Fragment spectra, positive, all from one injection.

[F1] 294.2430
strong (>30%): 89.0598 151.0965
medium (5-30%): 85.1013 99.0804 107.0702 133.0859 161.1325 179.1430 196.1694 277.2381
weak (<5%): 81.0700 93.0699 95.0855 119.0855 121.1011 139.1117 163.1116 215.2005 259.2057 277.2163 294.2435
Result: Composition C18H32NO2+; not identified further. Estimated probability 0.91. Retention 601 s.
Peak assignments: 81.0700: C6H9+; 85.1013: C6H13+; 95.0855: C7H11+; 99.0804: C6H11O+; 161.1325: C12H17+; 179.1430: C12H19O+; 196.1694: C12H22NO+; 259.2057: C18H27O+; 294.2435: C18H32NO2+ (precursor)

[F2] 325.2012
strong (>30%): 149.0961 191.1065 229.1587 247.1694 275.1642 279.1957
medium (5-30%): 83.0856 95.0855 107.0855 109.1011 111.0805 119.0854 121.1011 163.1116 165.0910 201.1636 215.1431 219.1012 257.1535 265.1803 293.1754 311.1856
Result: Composition C18H29O5+; not identified further. Estimated probability 1.00. Retention 602 s.
Peak assignments: 83.0856: C6H11+; 95.0855: C7H11+; 107.0855: C8H11+; 109.1011: C8H13+; 111.0805: C7H11O+; 119.0854: C9H11+; 121.1011: C9H13+; 149.0961: C10H13O+; 163.1116: C11H15O+; 165.0910: C10H13O2+; 191.1065: C12H15O2+; 201.1636: C15H21+; 215.1431: C15H19O+; 229.1587: C16H21O+; 247.1694: C16H23O2+; 257.1535: C17H21O2+; 265.1803: C16H25O3+; 275.1642: C17H23O3+; 279.1957: C17H27O3+; 293.1754: C17H25O4+; 311.1856: C17H27O5+

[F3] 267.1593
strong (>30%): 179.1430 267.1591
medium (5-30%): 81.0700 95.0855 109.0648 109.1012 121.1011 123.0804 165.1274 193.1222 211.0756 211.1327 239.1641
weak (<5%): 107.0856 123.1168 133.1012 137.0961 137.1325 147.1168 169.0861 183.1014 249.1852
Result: Composition C15H23O4+; not identified further. Estimated probability 1.00. Retention 599 s.
Peak assignments: 81.0700: C6H9+; 95.0855: C7H11+; 109.0648: C7H9O+; 109.1012: C8H13+; 121.1011: C9H13+; 123.0804: C8H11O+; 137.1325: C10H17+; 165.1274: C11H17O+; 179.1430: C12H19O+; 193.1222: C12H17O2+; 211.1327: C12H19O3+; 239.1641: C14H23O3+; 267.1591: C15H23O4+ (precursor)

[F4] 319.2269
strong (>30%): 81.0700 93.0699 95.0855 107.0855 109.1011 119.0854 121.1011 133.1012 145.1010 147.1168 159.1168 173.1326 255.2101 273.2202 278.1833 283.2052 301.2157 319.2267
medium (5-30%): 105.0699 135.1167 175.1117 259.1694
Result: Composition C20H31O3+; not identified further. Estimated probability 1.00. Retention 613 s.
Peak assignments: 81.0700: C6H9+; 93.0699: C7H9+; 95.0855: C7H11+; 105.0699: C8H9+; 107.0855: C8H11+; 109.1011: C8H13+; 119.0854: C9H11+; 121.1011: C9H13+; 133.1012: C10H13+; 135.1167: C10H15+; 145.1010: C11H13+; 147.1168: C11H15+; 159.1168: C12H15+; 173.1326: C13H17+; 175.1117: C12H15O+; 255.2101: C19H27+; 259.1694: C17H23O2+; 283.2052: C20H27O+; 301.2157: C20H29O2+; 319.2267: C20H31O3+ (precursor)

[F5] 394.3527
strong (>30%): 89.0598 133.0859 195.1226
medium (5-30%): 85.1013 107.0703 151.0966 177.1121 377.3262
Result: Likely formula C21H44O5 ([M+NH4]+, ion C21H48NO5+). Likely class: Organooxygen compounds. Estimated probability 0.97. Retention 662 s.
Chance of each structure for C21H44O5 [M+NH4]+: 2-[2-[2-(2-tridecoxyethoxy)ethoxy]ethoxy]ethanol, CCCCCCCCCCCCCOCCOCCOCCOCCO 13%; 2-[2-[2-(2-tridecan-7-yloxyethoxy)ethoxy]ethoxy]ethanol, CCCCCCC(CCCCCC)OCCOCCOCCOCCO 6%; CCCCCCCCCCCC(C)OCCOCCOCCOCCO (in silico) 4%; other 77%
Peak assignments: 85.1013: C6H13+; 107.0703: C4H11O3+; 151.0966: C6H15O4+; 195.1226: C8H19O5+; 377.3262: C21H45O5+

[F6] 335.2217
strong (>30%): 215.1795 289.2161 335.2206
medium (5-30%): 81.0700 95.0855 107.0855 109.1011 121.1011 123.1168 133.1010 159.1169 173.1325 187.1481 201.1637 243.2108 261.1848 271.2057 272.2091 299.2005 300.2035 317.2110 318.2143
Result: Likely formula C20H30O4 ([M+H]+, ion C20H31O4+). Estimated probability 0.89. Retention 605 s.
Peak assignments: 81.0700: C6H9+; 95.0855: C7H11+; 107.0855: C8H11+; 109.1011: C8H13+; 121.1011: C9H13+; 123.1168: C9H15+; 133.1010: C10H13+; 159.1169: C12H15+; 173.1325: C13H17+; 187.1481: C14H19+; 201.1637: C15H21+; 215.1795: C16H23+; 243.2108: C18H27+; 261.1848: C17H25O2+; 271.2057: C19H27O+; 289.2161: C19H29O2+; 299.2005: C20H27O2+; 317.2110: C20H29O3+; 335.2206: C20H31O4+ (precursor)

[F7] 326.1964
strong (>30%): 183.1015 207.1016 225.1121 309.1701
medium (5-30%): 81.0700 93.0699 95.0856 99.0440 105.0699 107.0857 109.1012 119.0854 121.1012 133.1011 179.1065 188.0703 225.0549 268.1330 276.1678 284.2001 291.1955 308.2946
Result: Likely formula C17H24O5 ([M+NH4]+, ion C17H28NO5+). Estimated probability 0.86. Retention 598 s.
Peak assignments: 81.0700: C6H9+; 93.0699: C7H9+; 95.0856: C7H11+; 99.0440: C5H7O2+; 105.0699: C8H9+; 107.0857: C8H11+; 109.1012: C8H13+; 119.0854: C9H11+; 121.1012: C9H13+; 133.1011: C10H13+; 179.1065: C11H15O2+; 183.1015: C10H15O3+; 207.1016: C12H15O3+; 225.1121: C12H17O4+; 309.1701: C17H25O5+

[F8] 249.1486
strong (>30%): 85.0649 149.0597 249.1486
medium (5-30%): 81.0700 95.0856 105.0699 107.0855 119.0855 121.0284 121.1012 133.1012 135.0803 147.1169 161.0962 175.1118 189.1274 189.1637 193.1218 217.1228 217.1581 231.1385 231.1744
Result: Composition C15H21O3+; not identified further. Estimated probability 1.00. Retention 593 s.
Peak assignments: 81.0700: C6H9+; 85.0649: C5H9O+; 95.0856: C7H11+; 105.0699: C8H9+; 107.0855: C8H11+; 119.0855: C9H11+; 121.0284: C7H5O2+; 121.1012: C9H13+; 133.1012: C10H13+; 135.0803: C9H11O+; 147.1169: C11H15+; 149.0597: C9H9O2+; 161.0962: C11H13O+; 175.1118: C12H15O+; 189.1274: C13H17O+; 193.1218: C12H17O2+; 217.1228: C14H17O2+; 231.1385: C15H19O2+; 249.1486: C15H21O3+ (precursor)

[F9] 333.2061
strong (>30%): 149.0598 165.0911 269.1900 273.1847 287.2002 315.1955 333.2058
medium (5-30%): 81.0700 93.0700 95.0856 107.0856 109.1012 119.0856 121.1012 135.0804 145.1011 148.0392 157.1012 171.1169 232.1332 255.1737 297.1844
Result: Likely formula C20H28O4 ([M+H]+, ion C20H29O4+). Estimated probability 0.84. Retention 594 s.
Peak assignments: 81.0700: C6H9+; 93.0700: C7H9+; 95.0856: C7H11+; 107.0856: C8H11+; 109.1012: C8H13+; 119.0856: C9H11+; 121.1012: C9H13+; 135.0804: C9H11O+; 145.1011: C11H13+; 149.0598: C9H9O2+; 157.1012: C12H13+; 165.0911: C10H13O2+; 171.1169: C13H15+; 255.1737: C18H23O+; 269.1900: C19H25O+; 273.1847: C18H25O2+; 287.2002: C19H27O2+; 297.1844: C20H25O2+; 315.1955: C20H27O3+; 333.2058: C20H29O4+ (precursor)

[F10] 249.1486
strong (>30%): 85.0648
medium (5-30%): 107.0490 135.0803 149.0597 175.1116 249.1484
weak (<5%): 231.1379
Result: Composition C15H21O3+; not identified further. Estimated probability 1.00. Retention 586 s.
Peak assignments: 85.0648: C5H9O+; 107.0490: C7H7O+; 135.0803: C9H11O+; 149.0597: C9H9O2+; 175.1116: C12H15O+; 249.1484: C15H21O3+ (precursor)

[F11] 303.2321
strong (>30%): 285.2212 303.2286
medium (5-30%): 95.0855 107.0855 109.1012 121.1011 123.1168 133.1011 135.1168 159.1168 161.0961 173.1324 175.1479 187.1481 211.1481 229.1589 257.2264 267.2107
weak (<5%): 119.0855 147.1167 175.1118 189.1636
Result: Level 3: C20H30O2 | [M+H]+ | Norethandrolone or isomer | C1=C2CCC3C(CCC4(C)C3CCC4(O)CC)C2CCC1=O. Retention 646 s.
Peak assignments: 95.0855: C7H11+; 107.0855: C8H11+; 109.1012: C8H13+; 119.0855: C9H11+; 121.1011: C9H13+; 123.1168: C9H15+; 133.1011: C10H13+; 135.1168: C10H15+; 159.1168: C12H15+; 161.0961: C11H13O+; 173.1324: C13H17+; 175.1118: C12H15O+; 175.1479: C13H19+; 189.1636: C14H21+; 229.1589: C16H21O+; 267.2107: C20H27+; 285.2212: C20H29O+; 303.2286: C20H31O2+ (precursor)

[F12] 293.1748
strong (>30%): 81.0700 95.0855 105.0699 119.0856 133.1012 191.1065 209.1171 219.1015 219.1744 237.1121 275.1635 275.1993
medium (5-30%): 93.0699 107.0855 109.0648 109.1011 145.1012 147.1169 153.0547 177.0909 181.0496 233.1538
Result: Composition C17H25O4+; not identified further. Estimated probability 0.99. Retention 611 s.
Peak assignments: 81.0700: C6H9+; 93.0699: C7H9+; 95.0855: C7H11+; 105.0699: C8H9+; 107.0855: C8H11+; 109.0648: C7H9O+; 109.1011: C8H13+; 119.0856: C9H11+; 133.1012: C10H13+; 145.1012: C11H13+; 147.1169: C11H15+; 153.0547: C8H9O3+; 177.0909: C11H13O2+; 181.0496: C9H9O4+; 191.1065: C12H15O2+; 209.1171: C12H17O3+; 219.1015: C13H15O3+; 219.1744: C15H23O+; 233.1538: C15H21O2+; 237.1121: C13H17O4+; 275.1635: C17H23O3+

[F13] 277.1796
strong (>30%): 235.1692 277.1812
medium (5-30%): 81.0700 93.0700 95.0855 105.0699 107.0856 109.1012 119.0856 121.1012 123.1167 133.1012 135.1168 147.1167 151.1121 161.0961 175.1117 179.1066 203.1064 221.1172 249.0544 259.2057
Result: Composition C17H25O3+; not identified further. Estimated probability 0.98. Retention 628 s.
Peak assignments: 81.0700: C6H9+; 93.0700: C7H9+; 95.0855: C7H11+; 105.0699: C8H9+; 107.0856: C8H11+; 109.1012: C8H13+; 119.0856: C9H11+; 121.1012: C9H13+; 123.1167: C9H15+; 133.1012: C10H13+; 135.1168: C10H15+; 147.1167: C11H15+; 151.1121: C10H15O+; 161.0961: C11H13O+; 175.1117: C12H15O+; 179.1066: C11H15O2+; 203.1064: C13H15O2+; 221.1172: C13H17O3+; 235.1692: C15H23O2+; 277.1812: C17H25O3+ (precursor)

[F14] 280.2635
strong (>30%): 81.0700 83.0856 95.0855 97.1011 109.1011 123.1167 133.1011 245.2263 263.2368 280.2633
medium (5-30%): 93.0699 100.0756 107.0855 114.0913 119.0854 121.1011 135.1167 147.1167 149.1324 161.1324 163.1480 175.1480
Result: Composition C18H34NO+; not identified further. Likely class: Fatty Acyls. Estimated probability 0.99. Retention 655 s.
Peak assignments: 81.0700: C6H9+; 83.0856: C6H11+; 93.0699: C7H9+; 95.0855: C7H11+; 97.1011: C7H13+; 100.0756: C5H10NO+; 107.0855: C8H11+; 109.1011: C8H13+; 114.0913: C6H12NO+; 119.0854: C9H11+; 121.1011: C9H13+; 123.1167: C9H15+; 133.1011: C10H13+; 135.1167: C10H15+; 147.1167: C11H15+; 149.1324: C11H17+; 163.1480: C12H19+; 245.2263: C18H29+; 263.2368: C18H31O+; 280.2633: C18H34NO+ (precursor)

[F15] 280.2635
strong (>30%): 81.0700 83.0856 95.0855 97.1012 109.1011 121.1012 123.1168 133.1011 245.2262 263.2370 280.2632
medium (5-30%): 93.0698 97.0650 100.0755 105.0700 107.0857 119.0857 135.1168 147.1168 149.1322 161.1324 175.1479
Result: Composition C18H34NO+; not identified further. Likely class: Fatty Acyls. Estimated probability 0.99. Retention 661 s.
Peak assignments: 81.0700: C6H9+; 83.0856: C6H11+; 93.0698: C7H9+; 95.0855: C7H11+; 97.0650: C6H9O+; 97.1012: C7H13+; 100.0755: C5H10NO+; 105.0700: C8H9+; 107.0857: C8H11+; 109.1011: C8H13+; 119.0857: C9H11+; 121.1012: C9H13+; 123.1168: C9H15+; 133.1011: C10H13+; 135.1168: C10H15+; 147.1168: C11H15+; 149.1322: C11H17+; 245.2262: C18H29+; 263.2370: C18H31O+; 280.2632: C18H34NO+ (precursor)

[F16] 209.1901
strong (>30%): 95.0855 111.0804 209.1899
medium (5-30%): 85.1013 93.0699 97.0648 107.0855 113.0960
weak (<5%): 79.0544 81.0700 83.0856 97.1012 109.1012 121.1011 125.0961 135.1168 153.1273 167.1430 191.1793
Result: Composition C14H25O+; not identified further. Estimated probability 1.00. Retention 644 s.
Peak assignments: 81.0700: C6H9+; 83.0856: C6H11+; 85.1013: C6H13+; 93.0699: C7H9+; 95.0855: C7H11+; 97.0648: C6H9O+; 97.1012: C7H13+; 107.0855: C8H11+; 109.1012: C8H13+; 111.0804: C7H11O+; 113.0960: C7H13O+; 121.1011: C9H13+; 125.0961: C8H13O+; 135.1168: C10H15+; 153.1273: C10H17O+; 191.1793: C14H23+; 209.1899: C14H25O+ (precursor)

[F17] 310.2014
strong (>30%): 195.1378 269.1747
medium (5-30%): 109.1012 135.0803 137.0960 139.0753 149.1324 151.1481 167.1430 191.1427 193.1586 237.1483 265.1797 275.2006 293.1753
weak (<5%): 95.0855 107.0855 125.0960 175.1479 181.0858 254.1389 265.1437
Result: Composition C17H28NO4+; not identified further. Estimated probability 0.99. Retention 589 s.
Peak assignments: 95.0855: C7H11+; 109.1012: C8H13+; 135.0803: C9H11O+; 137.0960: C9H13O+; 139.0753: C8H11O2+; 149.1324: C11H17+; 151.1481: C11H19+; 167.1430: C11H19O+; 191.1427: C13H19O+; 193.1586: C13H21O+; 195.1378: C12H19O2+; 237.1483: C14H21O3+; 265.1437: C15H21O4+; 265.1797: C16H25O3+; 269.1747: C15H25O4+; 293.1753: C17H25O4+

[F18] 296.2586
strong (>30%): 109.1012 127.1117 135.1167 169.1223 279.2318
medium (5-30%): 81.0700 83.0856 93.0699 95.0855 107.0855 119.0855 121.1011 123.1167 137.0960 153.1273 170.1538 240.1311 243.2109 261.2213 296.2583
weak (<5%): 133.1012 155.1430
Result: Composition C18H34NO2+; not identified further. Estimated probability 0.98. Retention 614 s.
Peak assignments: 81.0700: C6H9+; 83.0856: C6H11+; 93.0699: C7H9+; 95.0855: C7H11+; 107.0855: C8H11+; 109.1012: C8H13+; 119.0855: C9H11+; 121.1011: C9H13+; 123.1167: C9H15+; 127.1117: C8H15O+; 133.1012: C10H13+; 135.1167: C10H15+; 137.0960: C9H13O+; 153.1273: C10H17O+; 155.1430: C10H19O+; 169.1223: C10H17O2+; 170.1538: C10H20NO+; 243.2109: C18H27+; 261.2213: C18H29O+; 279.2318: C18H31O2+; 296.2583: C18H34NO2+ (precursor)

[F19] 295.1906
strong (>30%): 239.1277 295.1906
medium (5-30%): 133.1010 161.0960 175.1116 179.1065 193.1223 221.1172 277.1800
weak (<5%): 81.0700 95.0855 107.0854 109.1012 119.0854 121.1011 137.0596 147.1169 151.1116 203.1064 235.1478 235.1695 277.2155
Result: Composition C17H27O4+; not identified further. Estimated probability 1.00. Retention 615 s.
Peak assignments: 81.0700: C6H9+; 95.0855: C7H11+; 107.0854: C8H11+; 109.1012: C8H13+; 119.0854: C9H11+; 121.1011: C9H13+; 133.1010: C10H13+; 137.0596: C8H9O2+; 147.1169: C11H15+; 151.1116: C10H15O+; 161.0960: C11H13O+; 175.1116: C12H15O+; 179.1065: C11H15O2+; 193.1223: C12H17O2+; 221.1172: C13H17O3+; 235.1695: C15H23O2+; 239.1277: C13H19O4+; 277.1800: C17H25O3+; 295.1906: C17H27O4+ (precursor)

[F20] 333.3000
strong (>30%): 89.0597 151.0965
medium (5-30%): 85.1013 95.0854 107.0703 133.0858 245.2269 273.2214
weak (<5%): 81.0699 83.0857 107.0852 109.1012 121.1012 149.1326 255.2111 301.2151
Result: Likely formula C19H40O4 ([M+H]+, ion C19H41O4+). Likely class: Organooxygen compounds. Estimated probability 0.97. Retention 662 s.
Chance of each structure for C19H40O4 [M+H]+: 2-[2-(2-tridecoxyethoxy)ethoxy]ethanol, CCCCCCCCCCCCCOCCOCCOCCO 51%; other 49%
Peak assignments: 81.0699: C6H9+; 85.1013: C6H13+; 95.0854: C7H11+; 107.0703: C4H11O3+; 151.0965: C6H15O4+; 245.2269: C18H29+

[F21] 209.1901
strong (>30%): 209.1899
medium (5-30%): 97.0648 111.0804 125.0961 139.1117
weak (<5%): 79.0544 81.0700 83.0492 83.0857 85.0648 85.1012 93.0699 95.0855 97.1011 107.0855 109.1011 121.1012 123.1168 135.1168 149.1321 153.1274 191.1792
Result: Composition C14H25O+; not identified further. Estimated probability 1.00. Retention 638 s.
Peak assignments: 79.0544: C6H7+; 81.0700: C6H9+; 83.0492: C5H7O+; 83.0857: C6H11+; 85.1012: C6H13+; 93.0699: C7H9+; 95.0855: C7H11+; 97.0648: C6H9O+; 97.1011: C7H13+; 107.0855: C8H11+; 109.1011: C8H13+; 111.0804: C7H11O+; 121.1012: C9H13+; 123.1168: C9H15+; 125.0961: C8H13O+; 135.1168: C10H15+; 139.1117: C9H15O+; 149.1321: C11H17+; 153.1274: C10H17O+; 191.1792: C14H23+; 209.1899: C14H25O+ (precursor)

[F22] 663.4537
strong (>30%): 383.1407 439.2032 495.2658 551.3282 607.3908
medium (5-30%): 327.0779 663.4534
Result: Level 2: Tris(2,4-di-tert-butylphenyl)phosphate | C42H63O4P | [M+H]+ | CC(C)(C)c1ccc(OP(=O)(Oc2ccc(C(C)(C)C)cc2C(C)(C)C)Oc2ccc(C(C)(C)C)cc2C(C)(C)C)c(C(C)(C)C)c1. Class: Organic acids and derivatives > Organic phosphoric acids and derivatives. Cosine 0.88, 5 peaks. Retention 657 s.
Peak assignments: 383.1407: C22H24O4P+; 439.2032: C26H32O4P+; 495.2658: C30H40O4P+; 551.3282: C34H48O4P+; 607.3908: C38H56O4P+; 663.4534: C42H64O4P+ (precursor)

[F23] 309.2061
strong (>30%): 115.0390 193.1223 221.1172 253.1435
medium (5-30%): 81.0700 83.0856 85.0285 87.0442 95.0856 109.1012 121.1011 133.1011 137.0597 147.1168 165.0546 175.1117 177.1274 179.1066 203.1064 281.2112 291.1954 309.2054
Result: Composition C18H29O4+; not identified further. Estimated probability 1.00. Retention 616 s.
Peak assignments: 81.0700: C6H9+; 83.0856: C6H11+; 85.0285: C4H5O2+; 87.0442: C4H7O2+; 95.0856: C7H11+; 109.1012: C8H13+; 115.0390: C5H7O3+; 121.1011: C9H13+; 133.1011: C10H13+; 137.0597: C8H9O2+; 147.1168: C11H15+; 165.0546: C9H9O3+; 175.1117: C12H15O+; 177.1274: C12H17O+; 179.1066: C11H15O2+; 193.1223: C12H17O2+; 221.1172: C13H17O3+; 253.1435: C14H21O4+; 281.2112: C17H29O3+; 291.1954: C18H27O3+; 309.2054: C18H29O4+ (precursor)

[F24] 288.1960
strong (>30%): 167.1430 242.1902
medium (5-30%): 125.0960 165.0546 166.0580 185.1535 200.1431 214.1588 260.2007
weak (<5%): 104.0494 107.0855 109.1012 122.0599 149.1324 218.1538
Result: Composition C18H26NO2+; not identified further. Estimated probability 0.99. Retention 596 s.
Peak assignments: 122.0599: C7H8NO+; 125.0960: C8H13O+; 149.1324: C11H17+; 167.1430: C11H19O+; 185.1535: C11H21O2+; 200.1431: C14H18N+; 214.1588: C15H20N+; 242.1902: C17H24N+; 260.2007: C17H26NO+

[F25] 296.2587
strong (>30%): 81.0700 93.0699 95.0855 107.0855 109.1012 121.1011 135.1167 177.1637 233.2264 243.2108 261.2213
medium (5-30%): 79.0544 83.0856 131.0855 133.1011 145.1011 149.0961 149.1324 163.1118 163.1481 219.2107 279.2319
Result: Composition C18H34NO2+; not identified further. Estimated probability 0.99. Retention 629 s.
Peak assignments: 79.0544: C6H7+; 81.0700: C6H9+; 83.0856: C6H11+; 93.0699: C7H9+; 95.0855: C7H11+; 107.0855: C8H11+; 109.1012: C8H13+; 121.1011: C9H13+; 131.0855: C10H11+; 133.1011: C10H13+; 135.1167: C10H15+; 145.1011: C11H13+; 149.0961: C10H13O+; 149.1324: C11H17+; 163.1481: C12H19+; 177.1637: C13H21+; 219.2107: C16H27+; 233.2264: C17H29+; 243.2108: C18H27+; 261.2213: C18H29O+; 279.2319: C18H31O2+

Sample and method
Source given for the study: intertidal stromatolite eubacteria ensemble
Instrument: Q Exactive
Study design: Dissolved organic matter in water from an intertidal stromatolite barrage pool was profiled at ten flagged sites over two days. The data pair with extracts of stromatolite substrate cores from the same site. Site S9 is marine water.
Material: pool water (dissolved organic matter)
Site: S1
Method: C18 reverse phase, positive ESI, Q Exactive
Setting: stromatolite barrage pool
Project: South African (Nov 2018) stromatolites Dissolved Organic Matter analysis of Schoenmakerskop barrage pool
